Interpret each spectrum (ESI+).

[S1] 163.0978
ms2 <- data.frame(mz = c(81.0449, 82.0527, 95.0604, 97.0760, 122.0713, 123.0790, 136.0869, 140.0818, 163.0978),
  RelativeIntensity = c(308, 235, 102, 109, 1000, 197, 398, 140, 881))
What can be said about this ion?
Composition C8H11N4+; not identified further. RT 413 s.
Annotated peaks: 81.0449 C4H5N2+ (loss of C4H6N2); 95.0604 C5H7N2+ (loss of C3H4N2); 97.0760 C5H9N2+ (loss of C3H2N2); 122.0713 C6H8N3+ (loss of C2H3N); 123.0790 C6H9N3+•; 136.0869 C7H10N3+ (loss of HCN); 163.0978 precursor

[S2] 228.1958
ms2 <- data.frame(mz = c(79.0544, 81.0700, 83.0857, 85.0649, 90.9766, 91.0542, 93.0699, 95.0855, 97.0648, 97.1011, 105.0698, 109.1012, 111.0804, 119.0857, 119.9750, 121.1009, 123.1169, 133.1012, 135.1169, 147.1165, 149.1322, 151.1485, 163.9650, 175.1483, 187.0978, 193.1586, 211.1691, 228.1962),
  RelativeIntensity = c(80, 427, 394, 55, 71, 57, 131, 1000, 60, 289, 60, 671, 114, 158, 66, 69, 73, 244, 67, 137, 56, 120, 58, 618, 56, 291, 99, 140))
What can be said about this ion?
Composition C13H26NO2+; not identified further. RT 413 s.
Annotated peaks: 79.0544 C6H7+; 81.0700 C6H9+; 83.0857 C6H11+; 85.0649 C5H9O+; 91.0542 C7H7+; 93.0699 C7H9+; 95.0855 C7H11+; 97.0648 C6H9O+; 97.1011 C7H13+; 105.0698 C8H9+; 109.1012 C8H13+; 111.0804 C7H11O+; 119.0857 C9H11+; 121.1009 C9H13+; 123.1169 C9H15+; 133.1012 C10H13+ (loss of C3H13NO2); 135.1169 C10H15+ (loss of C3H11NO2); 147.1165 C11H15+ (loss of C2H11NO2); 149.1322 C11H17+ (loss of C2H9NO2); 151.1485 C11H19+ (loss of C2H7NO2); 175.1483 C13H19+ (loss of 2 H2O + NH3); 193.1586 C13H21O+ (loss of H2O + NH3); 211.1691 C13H23O2+ (loss of NH3); 228.1962 precursor

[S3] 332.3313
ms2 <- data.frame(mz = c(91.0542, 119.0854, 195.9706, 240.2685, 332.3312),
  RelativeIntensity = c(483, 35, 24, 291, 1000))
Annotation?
Benzyl-dimethyl-tetradecylammonium, CCCCCCCCCCCCCC[N+](C)(C)Cc1ccccc1 or a close isomer (C23H42N, [M]+). RT 415 s.
Annotated peaks: 91.0542 C7H7+; 119.0854 C9H11+; 240.2685 C16H34N+ (loss of C7H8); 332.3312 precursor
Chance of each structure for C23H42N [M]+: Benzyl-dimethyl-tetradecylammonium, CCCCCCCCCCCCCC[N+](C)(C)Cc1ccccc1, p=99%; something else, p=1%

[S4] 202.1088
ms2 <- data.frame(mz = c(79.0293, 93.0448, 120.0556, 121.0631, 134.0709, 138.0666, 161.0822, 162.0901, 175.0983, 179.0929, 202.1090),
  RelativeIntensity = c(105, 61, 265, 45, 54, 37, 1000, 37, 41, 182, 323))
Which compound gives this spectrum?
Composition C10H12N5+; not identified further. RT 416 s.
Annotated peaks: 79.0293 C4H3N2+; 93.0448 C5H5N2+; 120.0556 C6H6N3+ (loss of C4H6N2); 134.0709 C7H8N3+ (loss of C3H4N2); 161.0822 C8H9N4+ (loss of C2H3N); 175.0983 C9H11N4+ (loss of HCN); 202.1090 precursor

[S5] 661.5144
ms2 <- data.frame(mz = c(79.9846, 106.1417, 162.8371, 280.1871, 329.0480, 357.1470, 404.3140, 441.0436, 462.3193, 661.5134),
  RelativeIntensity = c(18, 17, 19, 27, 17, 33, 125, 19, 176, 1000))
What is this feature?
Unknown. RT 416 s.

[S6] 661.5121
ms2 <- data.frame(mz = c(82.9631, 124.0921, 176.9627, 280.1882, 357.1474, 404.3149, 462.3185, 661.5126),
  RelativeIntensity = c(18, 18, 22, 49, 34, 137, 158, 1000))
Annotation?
Not annotated. RT 417 s.

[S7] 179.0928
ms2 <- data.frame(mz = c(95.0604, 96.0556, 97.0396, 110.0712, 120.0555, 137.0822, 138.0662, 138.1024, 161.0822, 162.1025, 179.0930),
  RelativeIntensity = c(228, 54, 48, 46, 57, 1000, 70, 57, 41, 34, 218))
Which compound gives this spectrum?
Composition C8H11N4O+; not identified further. RT 417 s.
Annotated peaks: 95.0604 C5H7N2+ (loss of C3H4N2O); 96.0556 C4H6N3+ (loss of C4H5NO); 97.0396 C4H5N2O+ (loss of C4H6N2); 110.0712 C5H8N3+ (loss of C3H3NO); 120.0555 C6H6N3+ (loss of C2H5NO); 137.0822 C6H9N4+ (loss of C2H2O); 138.0662 C6H8N3O+ (loss of C2H3N); 161.0822 C8H9N4+ (loss of H2O); 179.0930 precursor

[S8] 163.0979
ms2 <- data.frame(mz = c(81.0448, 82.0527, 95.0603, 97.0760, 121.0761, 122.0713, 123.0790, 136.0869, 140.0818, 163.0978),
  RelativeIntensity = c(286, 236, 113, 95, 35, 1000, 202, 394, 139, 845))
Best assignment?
Composition C8H11N4+; not identified further. RT 418 s.
Annotated peaks: 81.0448 C4H5N2+ (loss of C4H6N2); 95.0603 C5H7N2+ (loss of C3H4N2); 97.0760 C5H9N2+ (loss of C3H2N2); 122.0713 C6H8N3+ (loss of C2H3N); 123.0790 C6H9N3+•; 136.0869 C7H10N3+ (loss of HCN); 163.0978 precursor

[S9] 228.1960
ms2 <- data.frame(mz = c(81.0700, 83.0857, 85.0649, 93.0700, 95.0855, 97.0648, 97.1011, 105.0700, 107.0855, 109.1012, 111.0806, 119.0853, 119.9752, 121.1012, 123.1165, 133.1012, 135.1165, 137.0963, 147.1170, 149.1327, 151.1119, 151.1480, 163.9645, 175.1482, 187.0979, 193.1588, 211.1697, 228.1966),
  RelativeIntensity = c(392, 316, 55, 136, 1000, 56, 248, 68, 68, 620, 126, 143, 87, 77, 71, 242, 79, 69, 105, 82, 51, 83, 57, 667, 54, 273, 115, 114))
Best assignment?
Composition C13H26NO2+; not identified further. RT 419 s.
Annotated peaks: 81.0700 C6H9+; 83.0857 C6H11+; 85.0649 C5H9O+; 93.0700 C7H9+; 95.0855 C7H11+; 97.0648 C6H9O+; 97.1011 C7H13+; 105.0700 C8H9+; 107.0855 C8H11+; 109.1012 C8H13+; 111.0806 C7H11O+; 119.0853 C9H11+; 121.1012 C9H13+; 123.1165 C9H15+; 133.1012 C10H13+ (loss of C3H13NO2); 135.1165 C10H15+ (loss of C3H11NO2); 147.1170 C11H15+ (loss of C2H11NO2); 149.1327 C11H17+ (loss of C2H9NO2); 151.1119 C10H15O+ (loss of C3H11NO); 151.1480 C11H19+ (loss of C2H7NO2); 175.1482 C13H19+ (loss of 2 H2O + NH3); 193.1588 C13H21O+ (loss of H2O + NH3); 211.1697 C13H23O2+ (loss of NH3); 228.1966 precursor

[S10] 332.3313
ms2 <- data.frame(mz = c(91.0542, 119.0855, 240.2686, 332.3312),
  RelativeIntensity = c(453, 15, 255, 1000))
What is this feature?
Benzyl-dimethyl-tetradecylammonium, CCCCCCCCCCCCCC[N+](C)(C)Cc1ccccc1 or a close isomer (C23H42N, [M]+). RT 420 s.
Annotated peaks: 91.0542 C7H7+; 240.2686 C16H34N+ (loss of C7H8); 332.3312 precursor
Chance of each structure for C23H42N [M]+: Benzyl-dimethyl-tetradecylammonium, CCCCCCCCCCCCCC[N+](C)(C)Cc1ccccc1, p=99%; something else, p=1%

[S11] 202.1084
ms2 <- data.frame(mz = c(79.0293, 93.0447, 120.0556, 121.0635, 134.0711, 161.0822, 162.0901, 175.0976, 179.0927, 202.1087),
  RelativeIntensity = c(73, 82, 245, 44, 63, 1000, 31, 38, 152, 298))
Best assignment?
Composition C10H12N5+; not identified further. RT 421 s.
Annotated peaks: 79.0293 C4H3N2+; 93.0447 C5H5N2+; 120.0556 C6H6N3+ (loss of C4H6N2); 134.0711 C7H8N3+ (loss of C3H4N2); 161.0822 C8H9N4+ (loss of C2H3N); 202.1087 precursor

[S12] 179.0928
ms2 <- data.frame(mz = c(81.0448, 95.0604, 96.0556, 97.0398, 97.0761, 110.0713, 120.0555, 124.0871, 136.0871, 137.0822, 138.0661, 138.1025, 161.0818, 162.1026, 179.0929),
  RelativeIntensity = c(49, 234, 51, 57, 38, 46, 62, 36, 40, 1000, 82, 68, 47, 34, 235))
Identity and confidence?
Composition C8H11N4O+; not identified further. RT 422 s.
Annotated peaks: 81.0448 C4H5N2+ (loss of C4H6N2O); 95.0604 C5H7N2+ (loss of C3H4N2O); 96.0556 C4H6N3+ (loss of C4H5NO); 97.0398 C4H5N2O+ (loss of C4H6N2); 110.0713 C5H8N3+ (loss of C3H3NO); 120.0555 C6H6N3+ (loss of C2H5NO); 136.0871 C7H10N3+ (loss of HNCO); 137.0822 C6H9N4+ (loss of C2H2O); 138.0661 C6H8N3O+ (loss of C2H3N); 161.0818 C8H9N4+ (loss of H2O); 179.0929 precursor

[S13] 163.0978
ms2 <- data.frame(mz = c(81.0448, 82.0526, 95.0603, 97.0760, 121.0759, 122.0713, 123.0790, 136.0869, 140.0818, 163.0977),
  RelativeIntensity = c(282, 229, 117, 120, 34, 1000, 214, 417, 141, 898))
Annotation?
Composition C8H11N4+; not identified further. RT 423 s.
Annotated peaks: 81.0448 C4H5N2+ (loss of C4H6N2); 95.0603 C5H7N2+ (loss of C3H4N2); 97.0760 C5H9N2+ (loss of C3H2N2); 122.0713 C6H8N3+ (loss of C2H3N); 123.0790 C6H9N3+•; 136.0869 C7H10N3+ (loss of HCN); 163.0977 precursor

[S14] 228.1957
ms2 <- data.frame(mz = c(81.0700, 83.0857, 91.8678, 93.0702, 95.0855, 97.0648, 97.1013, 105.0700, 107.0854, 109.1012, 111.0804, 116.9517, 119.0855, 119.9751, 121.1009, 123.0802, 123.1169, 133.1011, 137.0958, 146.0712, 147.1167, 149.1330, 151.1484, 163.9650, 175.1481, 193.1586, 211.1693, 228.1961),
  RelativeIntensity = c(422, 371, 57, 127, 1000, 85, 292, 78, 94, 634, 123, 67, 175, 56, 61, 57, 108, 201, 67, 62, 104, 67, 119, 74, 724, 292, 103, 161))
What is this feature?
Composition C13H26NO2+; not identified further. RT 424 s.
Annotated peaks: 81.0700 C6H9+; 83.0857 C6H11+; 93.0702 C7H9+; 95.0855 C7H11+; 97.0648 C6H9O+; 97.1013 C7H13+; 105.0700 C8H9+; 107.0854 C8H11+; 109.1012 C8H13+; 111.0804 C7H11O+; 119.0855 C9H11+; 121.1009 C9H13+; 123.0802 C8H11O+; 123.1169 C9H15+; 133.1011 C10H13+ (loss of C3H13NO2); 147.1167 C11H15+ (loss of C2H11NO2); 149.1330 C11H17+ (loss of C2H9NO2); 151.1484 C11H19+ (loss of C2H7NO2); 175.1481 C13H19+ (loss of 2 H2O + NH3); 193.1586 C13H21O+ (loss of H2O + NH3); 211.1693 C13H23O2+ (loss of NH3); 228.1961 precursor

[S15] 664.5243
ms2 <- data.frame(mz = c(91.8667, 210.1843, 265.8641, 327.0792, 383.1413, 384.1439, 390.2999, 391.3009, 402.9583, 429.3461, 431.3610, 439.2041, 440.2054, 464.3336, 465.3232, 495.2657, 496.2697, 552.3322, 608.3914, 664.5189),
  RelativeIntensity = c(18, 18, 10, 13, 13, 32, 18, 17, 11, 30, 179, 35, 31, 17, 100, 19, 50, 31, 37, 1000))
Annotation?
Unknown. RT 424 s.

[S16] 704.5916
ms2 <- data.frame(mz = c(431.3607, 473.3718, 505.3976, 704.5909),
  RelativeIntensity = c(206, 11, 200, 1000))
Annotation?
Not annotated. RT 424 s.

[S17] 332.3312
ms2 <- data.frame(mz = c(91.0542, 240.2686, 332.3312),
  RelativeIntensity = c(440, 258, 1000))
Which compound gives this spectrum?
Benzyl-dimethyl-tetradecylammonium, CCCCCCCCCCCCCC[N+](C)(C)Cc1ccccc1 or a close isomer (C23H42N, [M]+). RT 427 s.
Annotated peaks: 91.0542 C7H7+; 240.2686 C16H34N+ (loss of C7H8); 332.3312 precursor
Chance of each structure for C23H42N [M]+: Benzyl-dimethyl-tetradecylammonium, CCCCCCCCCCCCCC[N+](C)(C)Cc1ccccc1, p=99%; something else, p=1%

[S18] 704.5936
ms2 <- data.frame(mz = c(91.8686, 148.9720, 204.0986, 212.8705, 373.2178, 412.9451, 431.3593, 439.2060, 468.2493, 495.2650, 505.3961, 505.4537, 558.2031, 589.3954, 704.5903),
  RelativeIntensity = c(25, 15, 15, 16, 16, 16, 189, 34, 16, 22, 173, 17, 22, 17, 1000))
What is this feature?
No confident match or formula. RT 427 s.

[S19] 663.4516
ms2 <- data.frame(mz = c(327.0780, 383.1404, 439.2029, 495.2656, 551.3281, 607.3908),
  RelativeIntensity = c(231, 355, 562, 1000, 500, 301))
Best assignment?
Tris(2,4-di-tert-butylphenyl)phosphate, C42H63O4P, [M+H]+, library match (level 2). SMILES CC(C)(C)c1ccc(OP(=O)(Oc2ccc(C(C)(C)C)cc2C(C)(C)C)Oc2ccc(C(C)(C)C)cc2C(C)(C)C)c(C(C)(C)C)c1. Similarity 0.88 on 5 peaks. RT 428 s.
Annotated peaks: 383.1404 C22H24O4P+; 439.2029 C26H32O4P+; 495.2656 C30H40O4P+; 551.3281 C34H48O4P+; 607.3908 C38H56O4P+ (loss of C4H8)

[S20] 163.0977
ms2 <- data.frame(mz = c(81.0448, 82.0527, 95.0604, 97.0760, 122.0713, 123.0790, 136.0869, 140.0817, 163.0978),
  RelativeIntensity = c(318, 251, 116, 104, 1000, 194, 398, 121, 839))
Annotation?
Composition C8H11N4+; not identified further. RT 428 s.
Annotated peaks: 81.0448 C4H5N2+ (loss of C4H6N2); 95.0604 C5H7N2+ (loss of C3H4N2); 97.0760 C5H9N2+ (loss of C3H2N2); 122.0713 C6H8N3+ (loss of C2H3N); 123.0790 C6H9N3+•; 136.0869 C7H10N3+ (loss of HCN); 163.0978 precursor

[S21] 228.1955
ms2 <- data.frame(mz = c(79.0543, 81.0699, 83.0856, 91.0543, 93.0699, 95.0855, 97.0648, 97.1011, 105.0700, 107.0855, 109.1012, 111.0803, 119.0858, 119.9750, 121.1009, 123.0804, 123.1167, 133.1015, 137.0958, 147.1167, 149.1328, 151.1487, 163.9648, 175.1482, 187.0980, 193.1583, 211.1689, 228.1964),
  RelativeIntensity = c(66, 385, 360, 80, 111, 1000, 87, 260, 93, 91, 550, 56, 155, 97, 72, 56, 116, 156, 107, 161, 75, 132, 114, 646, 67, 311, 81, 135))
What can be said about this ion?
Composition C13H26NO2+; not identified further. RT 430 s.
Annotated peaks: 79.0543 C6H7+; 81.0699 C6H9+; 83.0856 C6H11+; 91.0543 C7H7+; 93.0699 C7H9+; 95.0855 C7H11+; 97.0648 C6H9O+; 97.1011 C7H13+; 105.0700 C8H9+; 107.0855 C8H11+; 109.1012 C8H13+; 111.0803 C7H11O+; 119.0858 C9H11+; 121.1009 C9H13+; 123.0804 C8H11O+; 123.1167 C9H15+; 133.1015 C10H13+ (loss of C3H13NO2); 147.1167 C11H15+ (loss of C2H11NO2); 149.1328 C11H17+ (loss of C2H9NO2); 151.1487 C11H19+ (loss of C2H7NO2); 175.1482 C13H19+ (loss of 2 H2O + NH3); 193.1583 C13H21O+ (loss of H2O + NH3); 211.1689 C13H23O2+ (loss of NH3); 228.1964 precursor

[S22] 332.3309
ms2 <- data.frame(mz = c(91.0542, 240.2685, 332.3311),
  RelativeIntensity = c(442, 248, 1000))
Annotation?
Benzyl-dimethyl-tetradecylammonium, CCCCCCCCCCCCCC[N+](C)(C)Cc1ccccc1 or a close isomer (C23H42N, [M]+). RT 432 s.
Annotated peaks: 91.0542 C7H7+; 240.2685 C16H34N+ (loss of C7H8); 332.3311 precursor
Chance of each structure for C23H42N [M]+: Benzyl-dimethyl-tetradecylammonium, CCCCCCCCCCCCCC[N+](C)(C)Cc1ccccc1, p=99%; something else, p=1%

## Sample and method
Source given for the study: environmental samples
Mass spectrometer: Q Exactive
Study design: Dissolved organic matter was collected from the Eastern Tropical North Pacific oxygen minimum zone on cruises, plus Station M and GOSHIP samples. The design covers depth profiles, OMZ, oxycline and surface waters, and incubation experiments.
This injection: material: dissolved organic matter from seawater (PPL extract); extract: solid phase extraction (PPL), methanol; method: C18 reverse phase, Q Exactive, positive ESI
Dataset: Lab ETNP 2017 and 2018
